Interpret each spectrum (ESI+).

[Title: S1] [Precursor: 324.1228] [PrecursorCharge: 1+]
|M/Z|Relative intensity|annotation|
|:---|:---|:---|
|324.1229|100|precursor|
|294.0758|19|C17H12NO4+|
|309.0994|9|C18H15NO4+•|
|270.0757|8|C15H12NO4+|
|295.0833|5||
|306.1123|5|C19H16NO3+|
|280.0610|4|C16H10NO4+|
|281.0681|4|C16H11NO4+•|
|291.0891|3|C18H13NO3+•|
|282.0761|3|C16H12NO4+|
|266.0807|2|C16H12NO3+|
|254.0813|2|C15H12NO3+|
|266.0465|2||
|263.0941|2||
|267.0531|2||
|296.1278|1|C18H18NO3+|
|255.0531|1||
|278.1178|1|C18H16NO2+|
|282.1121|1|C17H16NO3+|
|239.0580|1||
|258.0768|1|C14H12NO4+|
|242.0452|1|C13H8NO4+|
|292.0956|1||
|257.0670|1||
|281.1050|1||
|296.0913|1|C17H14NO4+|
|308.0915|1|C18H14NO4+|
Annotation: The ion is C19H18NO4+. Confidence 1.00. Collision energy 27.5.

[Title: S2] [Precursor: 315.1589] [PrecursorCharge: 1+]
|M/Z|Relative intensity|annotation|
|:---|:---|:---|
|255.1380|100|C17H19O2+|
|315.1590|96|precursor|
|213.0911|38|C14H13O2+|
|227.1426|13|C16H19O+|
|297.1488|11|C19H21O3+|
|185.0960|10|C13H13O+|
|227.1069|9|C15H15O2+|
|273.1483|9|C17H21O3+|
|240.1145|8||
|237.1272|7|C17H17O+|
|195.0291|7||
|201.0911|7|C13H13O2+|
|269.1540|7|C18H21O2+|
|255.1028|6|C16H15O3+|
|256.1417|5||
|171.0806|5|C12H11O+|
|157.1014|4|C12H13+|
Annotation: The ion is C19H23O4+. Confidence 1.00. Collision energy 27.5.

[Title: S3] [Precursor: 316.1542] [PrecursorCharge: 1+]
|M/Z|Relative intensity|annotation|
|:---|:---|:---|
|194.0448|100|C9H8NO4+|
|167.0340|65|C8H7O4+|
|149.0233|40|C8H5O3+|
|123.0443|29|C7H7O2+|
|316.1558|13|precursor|
|81.0706|12|C6H9+|
|123.1171|11|C9H15+|
|109.1015|10|C8H13+|
|177.0419|8||
|260.0916|8|C14H14NO4+|
|164.0468|6||
|271.1326|6|C17H19O3+|
|72.0087|5|C2H2NO2+|
|67.0550|5|C5H7+|
|215.0700|5|C13H11O3+|
|301.0578|4||
Annotation: The ion is C18H22NO4+. Confidence 0.95. Collision energy 27.5.

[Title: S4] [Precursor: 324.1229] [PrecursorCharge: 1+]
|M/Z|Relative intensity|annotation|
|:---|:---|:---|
|324.1230|100|precursor|
|294.0761|70|C17H12NO4+|
|309.0996|6||
|268.0607|6|C15H10NO4+|
|266.0811|5|C16H12NO3+|
|292.0970|4|C18H14NO3+|
|295.0802|3||
Annotation: The ion is C19H18NO4+. Likely class: Quinolines and derivatives. Confidence 1.00. Collision energy 27.5.

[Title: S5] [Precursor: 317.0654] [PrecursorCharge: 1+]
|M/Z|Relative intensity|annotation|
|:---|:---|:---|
|317.0654|100|precursor|
|302.0420|23|C15H10O7+•|
|153.0182|18|C7H5O4+|
|285.0392|8|C15H9O6+|
|274.0470|8|C14H10O6+•|
|229.0496|7|C13H9O4+|
|257.0444|5|C14H9O5+|
|245.0445|4|C13H9O5+|
|273.0392|4|C14H9O6+|
|228.0417|4|C13H8O4+•|
|92.0262|3|C6H4O+•|
|246.0524|3|C13H10O5+•|
|217.0498|3|C12H9O4+|
|93.0340|3|C6H5O+|
|109.0288|3|C6H5O2+|
|121.0286|2|C7H5O2+|
|201.0545|2|C12H9O3+|
|179.0339|2|C9H7O4+|
|203.0340|2|C11H7O4+|
|139.0390|1|C7H7O3+|
|231.0287|1|C12H7O5+|
|126.0312|1||
|151.0388|1|C8H7O3+|
|197.0447|1|C9H9O5+|
|218.0572|1||
|110.0320|1||
|165.0182|1|C8H5O4+|
Annotation: The ion is C16H13O7+. Likely class: Flavonoids. Confidence 1.00. Collision energy 27.5.

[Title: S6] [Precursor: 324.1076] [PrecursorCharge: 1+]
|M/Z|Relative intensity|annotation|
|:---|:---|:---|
|177.0547|100|C10H9O3+|
|145.0284|55|C9H5O2+|
|117.0338|25|C8H5O+|
|149.0598|9|C9H9O2+|
|89.0392|8|C7H5+|
|105.0339|5|C7H5O+|
Annotation: The ion is C15H18NO7+. Confidence 1.00. Collision energy 27.5.

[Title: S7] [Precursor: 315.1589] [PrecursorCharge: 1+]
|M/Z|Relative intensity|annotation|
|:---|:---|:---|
|175.0392|100|C10H7O3+|
|231.1017|31|C14H15O3+|
|315.1592|24|precursor|
|177.0549|24|C10H9O3+|
|147.0442|19|C9H7O2+|
|189.0547|18|C11H9O3+|
|59.0500|18|C3H7O+|
|187.0391|14|C11H7O3+|
|259.0968|9|C15H15O4+|
|57.0708|9|C4H9+|
|85.0655|9|C5H9O+|
|91.0548|9|C7H7+|
|55.0551|9|C4H7+|
|201.0546|6|C12H9O3+|
|203.0340|6|C11H7O4+|
|119.0495|5|C8H7O+|
|176.0426|4||
Annotation: Ion C19H23O4+, likely [M+H]+ of C19H22O4; structure open. Likely class: Coumarins and derivatives. Confidence 0.81. Collision energy 27.5.
Ranked candidates for C19H22O4 [M+H]+: CC(C)=CCc1c(OCC2OC2(C)C)ccc2ccc(=O)oc12: 0.19 | other: 0.81

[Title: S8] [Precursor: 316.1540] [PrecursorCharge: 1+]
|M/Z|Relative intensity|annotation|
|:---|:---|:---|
|178.0499|100|C9H8NO3+|
|302.0417|82||
|109.0288|65|C6H5O2+|
|135.0442|59|C8H7O2+|
|271.1328|51|C17H19O3+|
|301.0594|38||
|153.0183|31|C7H5O4+|
|133.0285|31|C8H5O2+|
|72.0816|30|C4H10N+|
|195.0289|29||
|300.0508|28||
|196.0321|25||
|81.0342|24|C5H5O+|
|273.0638|23||
|216.0650|21|C12H10NO3+|
|69.0706|20|C5H9+|
|72.0088|19|C2H2NO2+|
|107.0496|18|C7H7O+|
|86.0969|17|C5H12N+|
|258.0392|17||
|109.1016|16|C8H13+|
|143.1179|16||
|253.1228|16|C17H17O2+|
|146.1180|16|C7H16NO2+|
|298.1448|15|C18H20NO3+|
|254.1749|14||
|274.0465|14||
|67.0551|14|C5H7+|
Annotation: The ion is C18H22NO4+. Confidence 0.98. Collision energy 27.5.

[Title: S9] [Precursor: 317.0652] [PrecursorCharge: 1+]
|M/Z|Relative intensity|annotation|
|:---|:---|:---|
|317.0655|100|precursor|
|302.0420|23|C15H10O7+•|
|153.0182|17|C7H5O4+|
|167.0340|7|C8H7O4+|
|274.0470|7|C14H10O6+•|
|285.0391|7|C15H9O6+|
|229.0496|7|C13H9O4+|
|149.0234|5|C8H5O3+|
|257.0445|4|C14H9O5+|
|195.0289|4|C9H7O5+|
|228.0416|4|C13H8O4+•|
|245.0443|4|C13H9O5+|
|217.0496|3|C12H9O4+|
|246.0524|3|C13H10O5+•|
|273.0392|3|C14H9O6+|
|93.0341|3|C6H5O+|
|92.0262|3|C6H4O+•|
|151.0390|3|C8H7O3+|
|121.0286|2|C7H5O2+|
|123.1170|2||
|201.0546|2|C12H9O3+|
|203.0340|1|C11H7O4+|
|81.0706|1||
|218.0579|1||
|139.0391|1|C7H7O3+|
|231.0285|1|C12H7O5+|
|109.1017|1||
|165.0184|1|C8H5O4+|
Annotation: The ion is C16H13O7+. Likely class: Flavonoids. Confidence 1.00. Collision energy 27.5.

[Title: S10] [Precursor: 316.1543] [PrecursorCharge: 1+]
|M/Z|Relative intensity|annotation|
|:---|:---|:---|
|194.0449|100|C9H8NO4+|
|167.0340|62|C8H7O4+|
|149.0234|46|C8H5O3+|
|123.0443|30|C7H7O2+|
|81.0705|14|C6H9+|
|316.1561|14|precursor|
|123.1171|12|C9H15+|
|109.1015|11|C8H13+|
|260.0915|8|C14H14NO4+|
|256.1416|8||
|177.0419|8||
|72.0088|7|C2H2NO2+|
|67.0551|6|C5H7+|
|164.0470|5||
|215.0706|5|C13H11O3+|
|274.1521|4||
Annotation: The ion is C18H22NO4+. Confidence 0.95. Collision energy 27.5.

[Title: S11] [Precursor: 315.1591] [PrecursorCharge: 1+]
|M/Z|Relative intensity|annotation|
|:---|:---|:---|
|175.0391|100|C10H7O3+|
|187.0391|92|C11H7O3+|
|315.1597|71|precursor|
|259.0966|41|C15H15O4+|
|241.0861|29|C15H13O3+|
|243.1023|22|C15H15O3+|
|147.0441|18|C9H7O2+|
|159.0442|18|C10H7O2+|
|247.0968|17|C14H15O4+|
|131.0493|16|C9H7O+|
|229.0860|15|C14H13O3+|
|69.0707|14|C5H9+|
|223.0755|8||
|91.0548|6|C7H7+|
|176.0426|5||
|189.0558|5|C11H9O3+|
|195.0802|5|C14H11O+|
|201.0551|5|C12H9O3+|
|213.0905|4|C14H13O2+|
|297.1499|4|C19H21O3+|
|119.0494|4|C8H7O+|
Annotation: The ion is C19H23O4+. Confidence 1.00. Collision energy 27.5.

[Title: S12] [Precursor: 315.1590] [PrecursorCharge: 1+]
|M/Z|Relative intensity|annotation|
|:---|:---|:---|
|255.1380|100|C17H19O2+|
|315.1591|93|precursor|
|195.0289|87||
|213.0910|36|C14H13O2+|
|85.0291|16|C4H5O2+|
|227.1426|14|C16H19O+|
|227.1071|11|C15H15O2+|
|185.0961|10|C13H13O+|
|297.1487|10|C19H21O3+|
|109.0288|8|C6H5O2+|
|240.1144|8||
|269.1541|7|C18H21O2+|
|57.0344|6|C3H5O+|
|237.1272|6|C17H17O+|
|273.1483|6|C17H21O3+|
|81.0342|5|C5H5O+|
|201.0910|5|C13H13O2+|
|157.1012|4|C12H13+|
|171.0287|4||
|256.1412|4||
Annotation: The ion is C19H23O4+. Confidence 1.00. Collision energy 27.5.
Ranked candidates for C19H22O4 [M+H]+: CC1(C)C=Cc2cc3c(c(CCC(=O)O)c2O1)OC(C)(C)C=C3: 0.17 | Oxeglitazar, COc1ccc2c(c1)C(C=CC(C)=CC(=O)O)=CC(C)(C)CO2: 0.07 | other: 0.76

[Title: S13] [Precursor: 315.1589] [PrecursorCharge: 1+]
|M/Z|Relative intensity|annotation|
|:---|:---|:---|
|315.1592|100|precursor|
|255.1380|97|C17H19O2+|
|213.0911|37|C14H13O2+|
|227.1426|14|C16H19O+|
|297.1492|11|C19H21O3+|
|185.0963|11|C13H13O+|
|227.1068|10|C15H15O2+|
|273.1485|10|C17H21O3+|
|201.0910|9|C13H13O2+|
|237.1275|7|C17H17O+|
|269.1539|7|C18H21O2+|
|240.1147|6||
|162.0552|5||
|271.1331|5|C17H19O3+|
|255.1033|5||
|256.1416|5||
|157.1012|5|C12H13+|
|171.0803|5|C12H11O+|
Annotation: The ion is C19H23O4+. Confidence 1.00. Collision energy 27.5.

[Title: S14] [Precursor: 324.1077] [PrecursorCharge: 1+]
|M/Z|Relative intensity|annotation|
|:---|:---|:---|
|177.0548|100|C10H9O3+|
|145.0285|51|C9H5O2+|
|105.0340|23|C7H5O+|
|117.0338|20|C8H5O+|
|149.0598|8|C9H9O2+|
|89.0392|7|C7H5+|
|220.0969|6|C12H14NO3+|
Annotation: The ion is C15H18NO7+. Confidence 1.00. Collision energy 27.5.

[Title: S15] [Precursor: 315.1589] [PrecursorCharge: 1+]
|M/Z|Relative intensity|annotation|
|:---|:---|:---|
|255.1380|100|C17H19O2+|
|315.1589|86|precursor|
|213.0910|38|C14H13O2+|
|195.0288|31||
|283.0963|14||
|297.1487|13|C19H21O3+|
|227.1428|12|C16H19O+|
|185.0959|12|C13H13O+|
|255.1030|11||
|227.1071|10|C15H15O2+|
|201.0911|10|C13H13O2+|
|273.1487|8|C17H21O3+|
|240.1140|8||
|269.1537|8|C18H21O2+|
|237.1275|8|C17H17O+|
|85.0291|7|C4H5O2+|
|195.0799|7|C14H11O+|
|161.0595|6|C10H9O2+|
|175.0392|5|C10H7O3+|
|157.1013|5|C12H13+|
|171.0808|5|C12H11O+|
|223.0759|5||
|225.0910|4|C15H13O2+|
|256.1420|4||
|55.0551|4|C4H7+|
Annotation: The ion is C19H23O4+. Confidence 1.00. Collision energy 27.5.
Ranked candidates for C19H22O4 [M+H]+: CC1(C)C=Cc2cc3c(c(CCC(=O)O)c2O1)OC(C)(C)C=C3: 0.17 | Oxeglitazar, COc1ccc2c(c1)C(C=CC(C)=CC(=O)O)=CC(C)(C)CO2: 0.07 | other: 0.76

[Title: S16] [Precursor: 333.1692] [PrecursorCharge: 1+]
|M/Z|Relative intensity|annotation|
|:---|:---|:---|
|315.1590|100|C19H23O4+|
|255.1379|79|C17H19O2+|
|213.0910|38|C14H13O2+|
|273.1484|20|C17H21O3+|
|227.1430|14|C16H19O+|
|297.1481|14|C19H21O3+|
|185.0959|13|C13H13O+|
|333.1702|8|precursor|
|227.1075|8|C15H15O2+|
|240.1144|7||
|171.0440|6|C11H7O2+|
|269.1520|6||
|237.1273|6|C17H17O+|
|316.1642|6||
|86.0971|5||
|255.1021|5|C16H15O3+|
|201.0905|5|C13H13O2+|
|171.0811|4|C12H11O+|
|157.1005|4|C12H13+|
|273.1132|4|C16H17O4+|
Annotation: The ion is C19H25O5+. Confidence 1.00. Collision energy 27.5.

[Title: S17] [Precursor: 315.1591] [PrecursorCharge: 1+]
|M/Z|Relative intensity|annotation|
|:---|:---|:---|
|255.1381|100|C17H19O2+|
|315.1592|86|precursor|
|213.0911|42|C14H13O2+|
|227.1428|16|C16H19O+|
|185.0962|13|C13H13O+|
|297.1489|12|C19H21O3+|
|227.1072|10|C15H15O2+|
|283.0967|9||
|240.1146|8||
|269.1537|8|C18H21O2+|
|255.1028|8|C16H15O3+|
|237.1276|7|C17H17O+|
|256.1414|5||
|157.1012|5|C12H13+|
|195.0291|5||
|171.0801|5|C12H11O+|
|195.0804|5|C14H11O+|
Annotation: The ion is C19H23O4+. Confidence 1.00. Collision energy 27.5.

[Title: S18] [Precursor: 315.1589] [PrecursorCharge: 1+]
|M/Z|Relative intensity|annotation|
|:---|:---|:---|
|255.1381|100|C17H19O2+|
|315.1591|95|precursor|
|213.0911|40|C14H13O2+|
|273.1484|26|C17H21O3+|
|227.1427|14|C16H19O+|
|297.1485|14|C19H21O3+|
|185.0963|13|C13H13O+|
|227.1073|11|C15H15O2+|
|237.1275|8|C17H17O+|
|201.0910|8|C13H13O2+|
|240.1142|8||
|243.1019|8|C15H15O3+|
|269.1538|7|C18H21O2+|
|256.1416|6||
|171.0805|5|C12H11O+|
|157.1014|5|C12H13+|
|255.1037|5||
Annotation: The ion is C19H23O4+. Confidence 1.00. Collision energy 27.5.

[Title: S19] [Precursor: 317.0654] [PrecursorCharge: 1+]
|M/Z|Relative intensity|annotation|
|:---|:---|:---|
|317.0655|100|precursor|
|302.0421|19|C15H10O7+•|
|153.0183|14|C7H5O4+|
|285.0394|7|C15H9O6+|
|274.0472|6|C14H10O6+•|
|229.0498|6|C13H9O4+|
|257.0446|4|C14H9O5+|
|245.0444|4|C13H9O5+|
|228.0417|3|C13H8O4+•|
|273.0395|3|C14H9O6+|
|92.0262|3|C6H4O+•|
|246.0522|3|C13H10O5+•|
|121.0287|3|C7H5O2+|
|151.0390|3|C8H7O3+|
|217.0494|2|C12H9O4+|
|93.0341|2|C6H5O+|
|201.0546|2|C12H9O3+|
|109.0287|1|C6H5O2+|
|139.0390|1|C7H7O3+|
|203.0339|1|C11H7O4+|
|81.0342|1|C5H5O+|
|127.0393|1|C6H7O3+|
|137.0233|1|C7H5O3+|
|84.0813|1||
|126.0312|1||
|218.0566|1||
|231.0289|1|C12H7O5+|
|70.0660|1||
Annotation: The ion is C16H13O7+. Likely class: Flavonoids. Confidence 1.00. Collision energy 27.5.

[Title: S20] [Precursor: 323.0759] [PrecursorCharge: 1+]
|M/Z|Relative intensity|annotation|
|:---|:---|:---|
|147.0441|100|C9H7O2+|
|217.0497|54|C12H9O4+|
|189.0546|42|C11H9O3+|
|263.0551|39|C13H11O6+|
|119.0494|31|C8H7O+|
|161.0598|29|C10H9O2+|
|133.0649|23|C9H9O+|
|107.0496|20|C7H7O+|
|133.0285|17|C8H5O2+|
|91.0548|13|C7H7+|
|187.0391|12|C11H7O3+|
|199.0389|12|C12H7O3+|
|161.0234|11|C9H5O3+|
|131.0493|11|C9H7O+|
|171.0439|8|C11H7O2+|
|105.0703|7|C8H9+|
|105.0338|6|C7H5O+|
|135.0442|5|C8H7O2+|
|55.0188|5|C3H3O+|
|70.0658|5||
|179.0345|5|C9H7O4+|
Annotation: Ion C15H15O8+, likely [M+H]+ of C15H14O8; structure open. Confidence 0.98. Collision energy 27.5.
Ranked candidates for C15H14O8 [M+H]+: O=C1CC(c2ccc(O)cc2)C2(O1)C(=O)OC1C(O)COC12O: 0.38 | O=C1OC(CO)(C(=O)C=Cc2ccccc2O)C(=O)OC1CO: 0.03 | other: 0.59

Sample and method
Study organism: Citrus trifoliata
Instrument: Q Exactive
Data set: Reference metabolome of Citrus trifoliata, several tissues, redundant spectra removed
